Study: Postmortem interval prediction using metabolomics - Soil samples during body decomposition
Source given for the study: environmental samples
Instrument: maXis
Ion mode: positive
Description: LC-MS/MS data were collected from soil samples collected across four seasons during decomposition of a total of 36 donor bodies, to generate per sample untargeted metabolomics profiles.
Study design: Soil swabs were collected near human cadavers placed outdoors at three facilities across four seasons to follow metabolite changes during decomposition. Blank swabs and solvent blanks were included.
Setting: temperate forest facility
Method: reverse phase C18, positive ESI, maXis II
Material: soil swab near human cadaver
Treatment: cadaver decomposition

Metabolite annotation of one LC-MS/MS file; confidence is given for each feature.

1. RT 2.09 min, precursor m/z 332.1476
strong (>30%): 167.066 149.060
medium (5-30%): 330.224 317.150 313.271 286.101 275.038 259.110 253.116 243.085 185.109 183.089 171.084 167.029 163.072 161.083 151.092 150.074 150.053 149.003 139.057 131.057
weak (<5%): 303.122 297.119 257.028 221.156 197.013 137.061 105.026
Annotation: Composition C18H22NO5+; not identified further.
Peak assignments: 137.061: C8H9O2+ | 149.060: C9H9O2+ | 150.074: C5H12NO4+ | 303.122: C17H19O5+ (loss of CH3N)

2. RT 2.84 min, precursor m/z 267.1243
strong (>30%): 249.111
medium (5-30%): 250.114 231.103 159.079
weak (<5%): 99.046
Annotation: Likely formula C14H18O5 ([M+H]+, ion C14H19O5+).
Peak assignments: 99.046: C5H7O2+ | 159.079: C11H11O+ | 231.103: C14H15O3+ (loss of 2 H2O) | 249.111: C14H17O4+ (loss of H2O)

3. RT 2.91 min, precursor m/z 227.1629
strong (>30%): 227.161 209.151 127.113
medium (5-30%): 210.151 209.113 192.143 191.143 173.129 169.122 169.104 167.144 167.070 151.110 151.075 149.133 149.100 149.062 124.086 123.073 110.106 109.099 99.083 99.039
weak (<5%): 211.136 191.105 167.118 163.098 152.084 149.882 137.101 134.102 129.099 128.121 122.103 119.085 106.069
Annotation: Likely formula C13H22O3 ([M+H]+, ion C13H23O3+).
Peak assignments: 119.085: C9H11+ | 127.113: C8H15O+ | 149.133: C11H17+ (loss of C2H6O3) | 151.110: C10H15O+ (loss of C3H8O2) | 167.144: C11H19O+ (loss of C2H4O2) | 169.122: C10H17O2+ (loss of C3H6O) | 191.143: C13H19O+ (loss of 2 H2O) | 209.151: C13H21O2+ (loss of H2O)

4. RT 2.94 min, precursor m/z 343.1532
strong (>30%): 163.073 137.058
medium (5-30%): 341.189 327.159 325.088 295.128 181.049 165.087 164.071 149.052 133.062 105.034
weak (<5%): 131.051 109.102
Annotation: Likely formula C20H22O5 ([M+H]+, ion C20H23O5+).
Peak assignments: 105.034: C7H5O+ | 109.102: C8H13+ | 131.051: C9H7O+ | 137.058: C8H9O2+ | 163.073: C10H11O2+ | 181.049: C9H9O4+
Structure candidates for C20H22O5 [M+H]+, most likely first: Di(propylene glycol) dibenzoate, CC(COCC(C)OC(=O)c1ccccc1)OC(=O)c1ccccc1 (21%) | other (79%)

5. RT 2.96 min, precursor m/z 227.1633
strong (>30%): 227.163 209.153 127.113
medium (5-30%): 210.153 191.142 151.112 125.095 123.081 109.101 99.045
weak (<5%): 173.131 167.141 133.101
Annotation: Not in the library, but it fragments like delta-Decalactone (CCCCCC1CCCC(=O)O1) offset by +56.0262 = +C3H4O. Formula C13H22O3, [M+H]+. The formula is firmer than the structure.
Peak assignments: 109.101: C8H13+ | 151.112: C10H15O+ (loss of C3H8O2) | 167.141: C11H19O+ (loss of C2H4O2) | 191.142: C13H19O+ (loss of 2 H2O) | 209.153: C13H21O2+ (loss of H2O) | 227.163: C13H23O3+ precursor

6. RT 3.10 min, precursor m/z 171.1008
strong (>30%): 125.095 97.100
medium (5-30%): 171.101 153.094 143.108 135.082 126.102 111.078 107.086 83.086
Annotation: Composition C9H15O3+; not identified further.
Peak assignments: 83.086: C6H11+ (loss of C3H4O3) | 97.100: C7H13+ (loss of C2H2O3) | 107.086: C8H11+ (loss of CH2O2 + H2O) | 125.095: C8H13O+ (loss of CH2O2) | 143.108: C8H15O2+ (loss of CO) | 171.101: C9H15O3+ precursor

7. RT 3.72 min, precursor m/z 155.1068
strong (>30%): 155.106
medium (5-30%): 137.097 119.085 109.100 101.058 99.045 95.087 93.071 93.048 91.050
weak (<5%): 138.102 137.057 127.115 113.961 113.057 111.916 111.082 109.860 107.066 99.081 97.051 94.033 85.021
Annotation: Likely formula C9H14O2 ([M+H]+, ion C9H15O2+). Likely class: Lactones.
Peak assignments: 93.071: C7H9+ (loss of C2H6O2) | 95.087: C7H11+ (loss of C2H4O2) | 99.045: C5H7O2+ (loss of C4H8) | 99.081: C6H11O+ (loss of C3H4O) | 101.058: C5H9O2+ (loss of C4H6) | 109.100: C8H13+ (loss of CH2O2) | 119.085: C9H11+ (loss of 2 H2O) | 137.097: C9H13O+ (loss of H2O) | 155.106: C9H15O2+ precursor
Structure candidates for C9H14O2 [M+H]+, most likely first: Octahydrocoumarin, trans-(-)-, O=C1CCC2CCCCC2O1 (33%) | 5-pent-1-enyloxolan-2-one, CCCC=CC1CCC(=O)O1 (18%) | 5-(3-methylbut-1-enyl)oxolan-2-one, CC(C)C=CC1CCC(=O)O1 (5%) | 5-(2,2-dimethylcyclopropyl)oxolan-2-one, CC1(C)CC1C1CCC(=O)O1 (3%) | other (41%)

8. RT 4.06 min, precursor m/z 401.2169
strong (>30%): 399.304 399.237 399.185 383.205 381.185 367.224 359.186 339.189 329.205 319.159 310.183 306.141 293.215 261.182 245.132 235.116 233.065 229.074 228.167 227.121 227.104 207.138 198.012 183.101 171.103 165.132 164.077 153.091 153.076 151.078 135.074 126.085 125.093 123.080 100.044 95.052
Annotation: Level 4: C22H27F2N4O+.
Peak assignments: 123.080: C8H11O+ | 126.085: C3H10F2N3+ | 135.074: C5H9F2N2+ | 151.078: C4H9F2N4+ | 153.076: C6H9N4O+ | 229.074: C13H10FN2O+ | 233.065: C11H7F2N4+ | 339.189: C21H24FN2O+ (loss of CH3FN2) | 383.205: C22H25F2N4+ (loss of H2O)

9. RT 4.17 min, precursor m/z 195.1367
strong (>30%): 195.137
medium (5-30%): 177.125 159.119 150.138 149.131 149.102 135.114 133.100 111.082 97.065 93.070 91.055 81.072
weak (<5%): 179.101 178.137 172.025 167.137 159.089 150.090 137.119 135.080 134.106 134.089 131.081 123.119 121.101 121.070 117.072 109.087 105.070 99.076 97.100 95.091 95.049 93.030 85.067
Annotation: Composition C12H19O2+; not identified further.
Peak assignments: 91.055: C7H7+ | 93.070: C7H9+ | 95.049: C6H7O+ | 97.065: C6H9O+ (loss of C6H10O) | 97.100: C7H13+ (loss of C5H6O2) | 105.070: C8H9+ (loss of C4H10O2) | 111.082: C7H11O+ (loss of C5H8O) | 121.101: C9H13+ (loss of C3H6O2) | 133.100: C10H13+ (loss of C2H6O2) | 135.080: C9H11O+ (loss of C3H8O) | 149.131: C11H17+ (loss of CH2O2) | 159.119: C12H15+ (loss of 2 H2O) | 177.125: C12H17O+ (loss of H2O) | 195.137: C12H19O2+ precursor

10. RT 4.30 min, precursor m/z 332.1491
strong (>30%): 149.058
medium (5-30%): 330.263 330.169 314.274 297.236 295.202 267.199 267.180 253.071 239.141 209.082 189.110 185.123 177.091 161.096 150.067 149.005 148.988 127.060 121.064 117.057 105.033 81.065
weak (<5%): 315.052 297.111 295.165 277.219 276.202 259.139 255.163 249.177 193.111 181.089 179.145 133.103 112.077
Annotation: Composition C18H22NO5+; not identified further.
Peak assignments: 105.033: C7H5O+ | 112.077: C6H10NO+ | 121.064: C8H9O+ | 133.103: C10H13+ | 149.058: C9H9O2+ | 161.096: C11H13O+ | 177.091: C11H13O2+ | 189.110: C9H17O4+ | 209.082: C11H13O4+ | 239.141: C17H19O+ (loss of CH3NO4) | 297.111: C18H17O4+ (loss of H2O + NH3)

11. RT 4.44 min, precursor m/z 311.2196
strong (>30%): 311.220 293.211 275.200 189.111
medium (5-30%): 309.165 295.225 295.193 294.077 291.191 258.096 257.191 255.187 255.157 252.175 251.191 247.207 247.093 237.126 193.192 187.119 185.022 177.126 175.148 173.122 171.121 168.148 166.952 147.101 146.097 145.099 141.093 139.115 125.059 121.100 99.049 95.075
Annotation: Ion formula probably C18H31O4+.
Peak assignments: 121.100: C9H13+ | 125.059: C7H9O2+ | 147.101: C7H15O3+ | 175.148: C13H19+ | 177.126: C12H17O+ | 189.111: C9H17O4+ | 247.207: C17H27O+ (loss of CH2O2 + H2O) | 255.157: C14H23O4+ (loss of C4H8) | 257.191: C18H25O+ (loss of 3 H2O) | 275.200: C18H27O2+ (loss of 2 H2O) | 293.211: C18H29O3+ (loss of H2O) | 295.193: C17H27O4+ (loss of CH4) | 311.220: C18H31O4+ precursor

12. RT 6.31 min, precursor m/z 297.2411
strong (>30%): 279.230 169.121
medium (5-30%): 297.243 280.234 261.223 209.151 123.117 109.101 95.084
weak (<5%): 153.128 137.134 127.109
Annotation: Composition C18H33O3+; not identified further.
Peak assignments: 95.084: C7H11+ | 109.101: C8H13+ | 123.117: C9H15+ | 137.134: C10H17+ | 153.128: C10H17O+ | 169.121: C10H17O2+ | 209.151: C13H21O2+ (loss of C5H12O) | 261.223: C18H29O+ (loss of 2 H2O) | 279.230: C18H31O2+ (loss of H2O) | 297.243: C18H33O3+ precursor

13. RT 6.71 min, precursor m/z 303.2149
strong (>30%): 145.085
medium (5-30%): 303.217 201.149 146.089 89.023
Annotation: Likely formula C16H30O5 ([M+H]+, ion C16H31O5+). Likely class: Fatty Acyls.
Peak assignments: 89.023: C3H5O3+ | 145.085: C7H13O3+ | 201.149: C11H21O3+ | 303.217: C16H31O5+ precursor
Structure candidates for C16H30O5 [M+H]+, most likely first: dibutyl 2-butoxybutanedioate, CCCCOC(=O)CC(OCCCC)C(=O)OCCCC (50%) | bis(2-methylpropyl) 2-(2-methylpropoxy)butanedioate, CC(C)COC(=O)CC(OCC(C)C)C(=O)OCC(C)C (15%) | other (35%)

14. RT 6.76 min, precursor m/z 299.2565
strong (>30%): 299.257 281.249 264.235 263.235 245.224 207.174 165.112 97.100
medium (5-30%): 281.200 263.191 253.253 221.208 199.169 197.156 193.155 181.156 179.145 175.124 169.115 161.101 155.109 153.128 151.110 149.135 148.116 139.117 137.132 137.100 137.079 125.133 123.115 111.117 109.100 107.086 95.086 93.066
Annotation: Composition C18H35O3+; not identified further.
Peak assignments: 95.086: C7H11+ | 97.100: C7H13+ | 107.086: C8H11+ | 109.100: C8H13+ | 111.117: C8H15+ | 123.115: C9H15+ | 125.133: C9H17+ | 137.132: C10H17+ | 153.128: C10H17O+ | 199.169: C12H23O2+ | 245.224: C18H29+ (loss of 3 H2O) | 253.253: C17H33O+ (loss of CH2O2) | 263.235: C18H31O+ (loss of 2 H2O) | 281.249: C18H33O2+ (loss of H2O) | 299.257: C18H35O3+ precursor

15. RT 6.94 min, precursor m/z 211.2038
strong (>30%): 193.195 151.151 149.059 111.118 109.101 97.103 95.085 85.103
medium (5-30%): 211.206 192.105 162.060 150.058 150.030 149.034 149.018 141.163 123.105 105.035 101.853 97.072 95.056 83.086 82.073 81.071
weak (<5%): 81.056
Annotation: Composition C14H27O+; not identified further.
Peak assignments: 81.071: C6H9+ | 83.086: C6H11+ | 85.103: C6H13+ | 95.085: C7H11+ | 97.103: C7H13+ | 109.101: C8H13+ | 111.118: C8H15+ | 141.163: C10H21+ (loss of C4H6O) | 193.195: C14H25+ (loss of H2O) | 211.206: C14H27O+ precursor

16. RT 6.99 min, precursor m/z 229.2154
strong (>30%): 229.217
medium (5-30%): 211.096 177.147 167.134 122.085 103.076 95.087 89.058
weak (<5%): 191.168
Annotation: Likely formula C14H28O2 ([M+H]+, ion C14H29O2+).
Peak assignments: 95.087: C7H11+ | 103.076: C5H11O2+ | 229.217: C14H29O2+ precursor
Structure candidates for C14H28O2 [M+H]+, most likely first: Ethyl dodecanoate, CCCCCCCCCCCC(=O)OCC (46%) | Dodecyl acetate, CCCCCCCCCCCCOC(C)=O (7%) | Myristic acid, CCCCCCCCCCCCCC(=O)O (6%) | other (41%)

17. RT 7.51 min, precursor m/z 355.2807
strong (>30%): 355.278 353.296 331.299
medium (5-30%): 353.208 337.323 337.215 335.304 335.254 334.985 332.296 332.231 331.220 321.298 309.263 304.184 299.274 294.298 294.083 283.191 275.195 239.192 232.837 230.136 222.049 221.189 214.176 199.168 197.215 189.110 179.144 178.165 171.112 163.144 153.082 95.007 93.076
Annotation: Unknown.

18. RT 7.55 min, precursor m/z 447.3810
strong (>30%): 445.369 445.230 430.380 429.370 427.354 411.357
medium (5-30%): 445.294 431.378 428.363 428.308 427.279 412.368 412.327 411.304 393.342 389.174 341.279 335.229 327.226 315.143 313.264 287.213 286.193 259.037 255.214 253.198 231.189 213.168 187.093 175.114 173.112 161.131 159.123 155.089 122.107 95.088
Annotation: Not annotated.

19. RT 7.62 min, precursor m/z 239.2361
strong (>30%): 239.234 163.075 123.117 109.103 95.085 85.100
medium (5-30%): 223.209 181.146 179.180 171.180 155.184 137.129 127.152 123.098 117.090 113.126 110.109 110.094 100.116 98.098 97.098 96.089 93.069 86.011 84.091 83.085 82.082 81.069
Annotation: Composition C16H31O+; not identified further. Likely class: Fatty Acyls.
Peak assignments: 81.069: C6H9+ | 83.085: C6H11+ | 85.100: C6H13+ | 93.069: C7H9+ | 95.085: C7H11+ | 109.103: C8H13+ | 123.117: C9H15+ | 179.180: C13H23+ (loss of C3H8O) | 239.234: C16H31O+ precursor

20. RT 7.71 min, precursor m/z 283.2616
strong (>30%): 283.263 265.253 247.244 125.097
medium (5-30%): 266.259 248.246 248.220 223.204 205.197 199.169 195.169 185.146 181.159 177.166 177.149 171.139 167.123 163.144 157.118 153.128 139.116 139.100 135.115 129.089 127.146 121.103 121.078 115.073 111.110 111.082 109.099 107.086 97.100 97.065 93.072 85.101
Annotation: Composition C18H35O2+; not identified further. Likely class: Fatty Acyls.
Peak assignments: 85.101: C6H13+ | 93.072: C7H9+ | 97.065: C6H9O+ | 97.100: C7H13+ | 107.086: C8H11+ | 111.082: C7H11O+ | 121.103: C9H13+ | 125.097: C8H13O+ | 129.089: C7H13O2+ | 135.115: C10H15+ | 153.128: C10H17O+ | 171.139: C10H19O2+ | 181.159: C12H21O+ | 199.169: C12H23O2+ (loss of C6H12) | 205.197: C15H25+ (loss of C3H10O2) | 223.204: C15H27O+ (loss of C3H8O) | 247.244: C18H31+ (loss of 2 H2O) | 265.253: C18H33O+ (loss of H2O) | 283.263: C18H35O2+ precursor
